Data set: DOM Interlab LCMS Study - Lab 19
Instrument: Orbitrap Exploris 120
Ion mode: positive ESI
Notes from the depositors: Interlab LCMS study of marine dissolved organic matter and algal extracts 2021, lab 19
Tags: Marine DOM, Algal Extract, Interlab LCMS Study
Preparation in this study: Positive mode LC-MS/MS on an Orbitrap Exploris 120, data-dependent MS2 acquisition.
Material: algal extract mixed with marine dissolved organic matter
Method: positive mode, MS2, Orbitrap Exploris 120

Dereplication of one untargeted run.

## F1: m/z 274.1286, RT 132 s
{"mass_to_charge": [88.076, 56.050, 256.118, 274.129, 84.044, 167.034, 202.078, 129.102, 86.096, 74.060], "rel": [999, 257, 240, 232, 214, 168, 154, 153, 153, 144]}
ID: Ion formula C12H20NO6+; adduct and structure open.
Assigned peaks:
  m/z 274.129 C12H20NO6+ precursor
  m/z 256.118 C12H18NO5+ (H2O lost)
  m/z 88.076 C4H10NO+
  m/z 86.096 C5H12N+
  m/z 84.044 C4H6NO+
  m/z 74.060 C3H8NO+
  m/z 56.050 C3H6N+

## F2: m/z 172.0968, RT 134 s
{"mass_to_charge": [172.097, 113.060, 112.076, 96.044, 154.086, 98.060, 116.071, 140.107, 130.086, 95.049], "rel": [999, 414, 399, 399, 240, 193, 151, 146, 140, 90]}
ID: Ion formula C8H14NO3+; adduct and structure open.
Assigned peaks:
  m/z 172.097 C8H14NO3+ precursor
  m/z 154.086 C8H12NO2+ (H2O lost)
  m/z 130.086 C6H12NO2+ (C2H2O lost)
  m/z 116.071 C5H10NO2+ (C3H4O lost)
  m/z 113.060 C6H9O2+ (C2H5NO lost)
  m/z 112.076 C6H10NO+ (C2H4O2 lost)
  m/z 98.060 C5H8NO+ (C3H6O2 lost)
  m/z 96.044 C5H6NO+ (C3H8O2 lost)
  m/z 95.049 C6H7O+ (C2H7NO2 lost)

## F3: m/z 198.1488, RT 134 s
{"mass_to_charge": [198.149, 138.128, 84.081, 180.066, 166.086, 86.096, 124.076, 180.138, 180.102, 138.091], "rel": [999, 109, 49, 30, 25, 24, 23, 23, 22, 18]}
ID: Ion formula C11H20NO2+; adduct and structure open.
Assigned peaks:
  m/z 198.149 C11H20NO2+ precursor
  m/z 180.138 C11H18NO+ (H2O lost)
  m/z 138.128 C9H16N+ (C2H4O2 lost)
  m/z 138.091 C8H12NO+ (C3H8O lost)
  m/z 124.076 C7H10NO+ (C4H10O lost)
  m/z 86.096 C5H12N+
  m/z 84.081 C5H10N+

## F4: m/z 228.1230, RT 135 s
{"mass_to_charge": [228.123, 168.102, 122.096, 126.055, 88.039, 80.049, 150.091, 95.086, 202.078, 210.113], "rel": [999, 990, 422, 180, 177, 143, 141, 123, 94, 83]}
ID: Ion formula C11H18NO4+; adduct and structure open. Likely class: Carboxylic acids and derivatives.
Assigned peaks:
  m/z 228.123 C11H18NO4+ precursor
  m/z 210.113 C11H16NO3+ (H2O lost)
  m/z 168.102 C9H14NO2+ (C2H4O2 lost)
  m/z 150.091 C9H12NO+ (C2H6O3 lost)
  m/z 126.055 C6H8NO2+
  m/z 122.096 C8H12N+
  m/z 95.086 C7H11+
  m/z 88.039 C3H6NO2+
  m/z 80.049 C5H6N+

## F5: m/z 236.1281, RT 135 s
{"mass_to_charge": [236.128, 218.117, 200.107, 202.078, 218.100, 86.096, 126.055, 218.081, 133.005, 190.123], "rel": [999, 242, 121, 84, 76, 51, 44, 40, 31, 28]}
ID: Ion formula C13H18NO3+; adduct and structure open.
Assigned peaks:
  m/z 236.128 C13H18NO3+ precursor
  m/z 218.117 C13H16NO2+ (H2O lost)
  m/z 200.107 C13H14NO+ (2 H2O lost)
  m/z 190.123 C12H16NO+ (CH2O2 lost)
  m/z 126.055 C6H8NO2+
  m/z 86.096 C5H12N+
Possible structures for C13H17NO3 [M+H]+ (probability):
  0.07 Virosine B, O=C1C=C2CC3C(O)CC2(O1)C1CCCCN31
  0.04 O=C1C=C2CC(O)C3CC2(O1)C1CCCCN31
  0.89 other

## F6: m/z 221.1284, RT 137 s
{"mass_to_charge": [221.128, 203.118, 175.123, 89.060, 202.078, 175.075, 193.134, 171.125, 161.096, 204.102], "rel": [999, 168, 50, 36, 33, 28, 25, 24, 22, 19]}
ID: Ion formula C12H17N2O2+; adduct and structure open.
Assigned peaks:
  m/z 221.128 C12H17N2O2+ precursor
  m/z 204.102 C12H14NO2+ (NH3 lost)
  m/z 203.118 C12H15N2O+ (H2O lost)
  m/z 193.134 C11H17N2O+ (CO lost)
  m/z 175.123 C11H15N2+ (CH2O2 lost)
  m/z 175.075 C11H11O2+ (CH6N2 lost)
  m/z 161.096 C11H13O+ (CH4N2O lost)

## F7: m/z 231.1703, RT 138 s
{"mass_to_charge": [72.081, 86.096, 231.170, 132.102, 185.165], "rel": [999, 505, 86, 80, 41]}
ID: ValylIsoleucine, C11H22N2O3, [M+H]+, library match (level 2). SMILES CCC(C)C(NC(=O)C(N)C(C)C)C(=O)O No standard was run, so an isomer is possible. Compound class: Carboxylic acids and derivatives.
Assigned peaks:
  m/z 231.170 C11H23N2O3+ precursor
  m/z 185.165 C10H21N2O+ (CH2O2 lost)
  m/z 132.102 C6H14NO2+ (C5H9NO lost)
  m/z 86.096 C5H12N+
  m/z 72.081 C4H10N+

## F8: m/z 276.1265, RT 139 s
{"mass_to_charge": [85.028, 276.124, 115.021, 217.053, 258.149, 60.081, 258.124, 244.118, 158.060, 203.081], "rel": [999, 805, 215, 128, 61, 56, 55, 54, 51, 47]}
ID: Tentative composition C12H22NO4S+.
Assigned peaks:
  m/z 276.124 C12H22NO4S+ precursor
  m/z 217.053 C9H13O4S+ (C3H9N lost)
  m/z 158.060 C10H8NO+
  m/z 115.021 C5H7OS+
  m/z 85.028 C4H5O2+
  m/z 60.081 C3H10N+

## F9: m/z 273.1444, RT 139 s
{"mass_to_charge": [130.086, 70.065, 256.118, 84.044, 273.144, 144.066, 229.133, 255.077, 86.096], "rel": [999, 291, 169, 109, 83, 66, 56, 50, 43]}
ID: Likely formula C12H20N2O5 ([M+H]+, ion C12H21N2O5+). Likely class: Carboxylic acids and derivatives.
Assigned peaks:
  m/z 273.144 C12H21N2O5+ precursor
  m/z 256.118 C12H18NO5+ (NH3 lost)
  m/z 144.066 C6H10NO3+
  m/z 130.086 C6H12NO2+
  m/z 86.096 C5H12N+
  m/z 84.044 C4H6NO+
  m/z 70.065 C4H8N+
Possible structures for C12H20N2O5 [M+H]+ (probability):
  0.17 COC(=O)C(N)CCC(=O)N1CCCC1C(=O)OC (in silico)
  0.83 other

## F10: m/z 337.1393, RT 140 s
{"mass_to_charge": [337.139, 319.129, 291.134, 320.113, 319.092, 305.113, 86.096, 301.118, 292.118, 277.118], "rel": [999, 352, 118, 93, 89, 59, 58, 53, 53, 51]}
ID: Likely formula C16H20N2O6 ([M+H]+, ion C16H21N2O6+).
Assigned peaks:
  m/z 337.139 C16H21N2O6+ precursor
  m/z 320.113 C16H18NO6+ (NH3 lost)
  m/z 319.129 C16H19N2O5+ (H2O lost)
  m/z 305.113 C15H17N2O5+ (CH4O lost)
  m/z 301.118 C16H17N2O4+ (2 H2O lost)
  m/z 292.118 C15H18NO5+ (CH3NO lost)
  m/z 291.134 C15H19N2O4+ (CH2O2 lost)
  m/z 277.118 C14H17N2O4+ (C2H4O2 lost)
  m/z 86.096 C5H12N+
Possible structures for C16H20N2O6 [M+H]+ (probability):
  0.39 Pyriferine C, COc1ccc(C)c(C(=O)C2(C)N=C(O)CCC(N)C(=O)O2)c1O
  0.61 other

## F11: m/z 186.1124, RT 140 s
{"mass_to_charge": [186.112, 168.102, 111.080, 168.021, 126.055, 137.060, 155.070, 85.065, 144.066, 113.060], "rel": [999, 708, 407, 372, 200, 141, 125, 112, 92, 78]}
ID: Ion formula C9H16NO3+; adduct and structure open. May be an in-source fragment.
Assigned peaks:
  m/z 186.112 C9H16NO3+ precursor
  m/z 168.102 C9H14NO2+ (H2O lost)
  m/z 155.070 C8H11O3+ (CH5N lost)
  m/z 144.066 C6H10NO3+ (C3H6 lost)
  m/z 137.060 C8H9O2+ (CH7NO lost)
  m/z 126.055 C6H8NO2+ (C3H8O lost)
  m/z 113.060 C6H9O2+ (C3H7NO lost)
  m/z 111.080 C7H11O+ (C2H5NO2 lost)
  m/z 85.065 C5H9O+

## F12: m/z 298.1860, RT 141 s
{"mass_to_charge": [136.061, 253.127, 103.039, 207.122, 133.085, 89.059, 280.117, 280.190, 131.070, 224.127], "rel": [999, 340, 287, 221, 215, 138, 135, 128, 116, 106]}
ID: Ion formula C12H28NO7+; adduct and structure open.
Assigned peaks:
  m/z 207.122 C9H19O5+ (C3H9NO2 lost)
  m/z 133.085 C6H13O3+
  m/z 131.070 C6H11O3+
  m/z 103.039 C4H7O3+
  m/z 89.059 C4H9O2+

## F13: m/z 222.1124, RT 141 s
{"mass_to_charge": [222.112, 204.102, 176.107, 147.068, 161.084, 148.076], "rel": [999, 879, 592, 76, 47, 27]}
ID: Ion formula C12H16NO3+; adduct and structure open.
Assigned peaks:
  m/z 222.112 C12H16NO3+ precursor
  m/z 204.102 C12H14NO2+ (H2O lost)
  m/z 176.107 C11H14NO+ (CH2O2 lost)

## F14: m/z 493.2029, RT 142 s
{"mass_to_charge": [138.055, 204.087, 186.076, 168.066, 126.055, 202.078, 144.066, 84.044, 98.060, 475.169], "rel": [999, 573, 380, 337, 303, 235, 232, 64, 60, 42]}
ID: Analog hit: (NAG)(anNAM)-A | CC(=O)NC1C(OC2C3COC(O3)C(NC(C)=O)C2OC(C)C(=O)NC(C)C(=O)O)OC(CO)C(O)C1O | [M+H]+ | delta -57.0215 | -C2H3NO. Ion C20H33N2O12+, neutral C20H32N2O12. Suggests a glycine residue removed. The link is tentative.
Assigned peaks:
  m/z 204.087 C8H14NO5+
  m/z 186.076 C8H12NO4+
  m/z 168.066 C8H10NO3+
  m/z 144.066 C6H10NO3+
  m/z 138.055 C7H8NO2+
  m/z 126.055 C6H8NO2+
  m/z 98.060 C5H8NO+
  m/z 84.044 C4H6NO+

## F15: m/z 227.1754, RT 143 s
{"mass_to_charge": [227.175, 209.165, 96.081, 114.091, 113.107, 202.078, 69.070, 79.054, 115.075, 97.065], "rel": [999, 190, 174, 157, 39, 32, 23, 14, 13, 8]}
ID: Ion formula C12H23N2O2+; adduct and structure open.
Assigned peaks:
  m/z 227.175 C12H23N2O2+ precursor
  m/z 209.165 C12H21N2O+ (H2O lost)
  m/z 115.075 C6H11O2+
  m/z 114.091 C6H12NO+
  m/z 113.107 C6H13N2+
  m/z 97.065 C6H9O+
  m/z 96.081 C6H10N+
  m/z 79.054 C6H7+
  m/z 69.070 C5H9+

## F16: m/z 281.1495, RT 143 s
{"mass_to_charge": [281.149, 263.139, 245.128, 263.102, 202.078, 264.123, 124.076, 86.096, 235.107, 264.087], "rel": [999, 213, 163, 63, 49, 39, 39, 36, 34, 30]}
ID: Ion formula C14H21N2O4+; adduct and structure open.
Assigned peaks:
  m/z 281.149 C14H21N2O4+ precursor
  m/z 264.123 C14H18NO4+ (NH3 lost)
  m/z 263.139 C14H19N2O3+ (H2O lost)
  m/z 245.128 C14H17N2O2+ (2 H2O lost)
  m/z 235.107 C12H15N2O3+ (C2H6O lost)
  m/z 124.076 C7H10NO+
  m/z 86.096 C5H12N+

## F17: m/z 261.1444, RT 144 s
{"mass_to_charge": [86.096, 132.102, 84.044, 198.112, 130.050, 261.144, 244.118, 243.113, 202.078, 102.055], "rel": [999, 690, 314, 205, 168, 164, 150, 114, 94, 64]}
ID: Putatively gamma-Glutamylleucine (C11H20N2O5, [M+H]+): CC(C)CC(NC(=O)CCC(N)C(=O)O)C(=O)O No standard was run, so an isomer is possible. Class: Carboxylic acids and derivatives.
Assigned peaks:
  m/z 261.144 C11H21N2O5+ precursor
  m/z 244.118 C11H18NO5+ (NH3 lost)
  m/z 198.112 C10H16NO3+ (CH5NO2 lost)
  m/z 132.102 C6H14NO2+
  m/z 130.050 C5H8NO3+
  m/z 102.055 C4H8NO2+
  m/z 86.096 C5H12N+
  m/z 84.044 C4H6NO+

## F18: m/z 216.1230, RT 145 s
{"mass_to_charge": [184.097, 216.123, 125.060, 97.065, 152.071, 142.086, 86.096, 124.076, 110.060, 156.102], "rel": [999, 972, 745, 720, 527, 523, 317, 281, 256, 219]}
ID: Ion formula C10H18NO4+; adduct and structure open.
Assigned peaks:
  m/z 216.123 C10H18NO4+ precursor
  m/z 184.097 C9H14NO3+ (CH4O lost)
  m/z 156.102 C8H14NO2+ (C2H4O2 lost)
  m/z 152.071 C8H10NO2+ (C2H8O2 lost)
  m/z 142.086 C7H12NO2+ (C3H6O2 lost)
  m/z 125.060 C7H9O2+ (C3H9NO2 lost)
  m/z 124.076 C7H10NO+ (C3H8O3 lost)
  m/z 110.060 C6H8NO+
  m/z 97.065 C6H9O+
  m/z 86.096 C5H12N+

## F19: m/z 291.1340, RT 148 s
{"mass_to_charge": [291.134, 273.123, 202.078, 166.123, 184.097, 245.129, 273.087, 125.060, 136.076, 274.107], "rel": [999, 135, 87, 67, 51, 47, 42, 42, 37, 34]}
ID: Ion formula C15H19N2O4+; adduct and structure open.
Assigned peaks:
  m/z 291.134 C15H19N2O4+ precursor
  m/z 274.107 C15H16NO4+ (NH3 lost)
  m/z 273.123 C15H17N2O3+ (H2O lost)
  m/z 245.129 C14H17N2O2+ (CH2O2 lost)
  m/z 184.097 C9H14NO3+
  m/z 166.123 C10H16NO+
  m/z 136.076 C8H10NO+
  m/z 125.060 C7H9O2+

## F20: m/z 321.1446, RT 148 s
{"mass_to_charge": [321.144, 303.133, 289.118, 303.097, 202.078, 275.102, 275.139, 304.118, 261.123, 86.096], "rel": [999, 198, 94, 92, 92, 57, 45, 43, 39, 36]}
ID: Ion formula C16H21N2O5+; adduct and structure open.
Assigned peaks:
  m/z 321.144 C16H21N2O5+ precursor
  m/z 304.118 C16H18NO5+ (NH3 lost)
  m/z 303.133 C16H19N2O4+ (H2O lost)
  m/z 289.118 C15H17N2O4+ (CH4O lost)
  m/z 275.139 C15H19N2O3+ (CH2O2 lost)
  m/z 275.102 C14H15N2O4+ (C2H6O lost)
  m/z 261.123 C14H17N2O3+ (C2H4O2 lost)
  m/z 86.096 C5H12N+
